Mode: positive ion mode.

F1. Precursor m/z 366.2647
{60.0453, 38} (C2H6NO+),
{67.0551, 7} (C5H7+),
{79.0550, 6} (C6H7+),
{81.0707, 10} (C6H9+),
{88.0401, 15} (C3H6NO2+),
{91.0549, 5} (C7H7+),
{93.0706, 7} (C7H9+),
{95.0863, 8} (C7H11+),
{106.0505, 100} (C3H8NO3+),
{107.0862, 6} (C8H11+),
{109.1019, 5} (C8H13+),
{121.1019, 6} (C9H13+),
{261.2220, 8},
{366.2648, 23} (C21H36NO4+ precursor)
Interpretation: Lipid FA 18:3 amide of serine (C21H35NO4, [M+H]+), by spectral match. Class: N-acyl amide. Elutes at 22.8 min.

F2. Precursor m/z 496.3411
{60.0816, 12} (C3H10N+),
{80.9486, 6},
{81.0706, 6} (C6H9+),
{86.0971, 35} (C5H12N+),
{89.0604, 82},
{104.1077, 80} (C5H14NO+),
{125.0002, 21} (C2H6O4P+),
{133.0862, 30},
{177.1125, 6},
{184.0739, 93} (C5H15NO4P+),
{283.1762, 100},
{371.1634, 41},
{429.1229, 7},
{496.3424, 57} (C24H51NO7P+ precursor)
Interpretation: Lipid: LPC 16:0 (C24H50NO7P, [M+H]+). Elutes at 22.8 min.

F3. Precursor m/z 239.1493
{67.0551, 5} (C5H7+),
{81.0707, 5} (C6H9+),
{83.0861, 6} (C6H11+),
{89.0604, 100} (C4H9O2+),
{95.0860, 15} (C7H11+),
{109.1018, 6} (C8H13+),
{133.0865, 28} (C6H13O3+),
{158.1540, 35},
{161.0713, 6},
{176.0703, 5},
{198.1855, 7},
{221.0919, 6},
{221.1288, 5},
{222.0764, 7}
Interpretation: Likely formula C10H22O6 ([M+H]+, ion C10H23O6+). Confidence 0.93. Elutes at 22.9 min.
Candidates for C10H22O6 [M+H]+, with the chance of each: pentaethylene glycol, OCCOCCOCCOCCOCCO (43%); something else (57%)

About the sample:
Source: Cyrtopodium glutiniferum
Mass spectrometer: Q Exactive Plus
Preparation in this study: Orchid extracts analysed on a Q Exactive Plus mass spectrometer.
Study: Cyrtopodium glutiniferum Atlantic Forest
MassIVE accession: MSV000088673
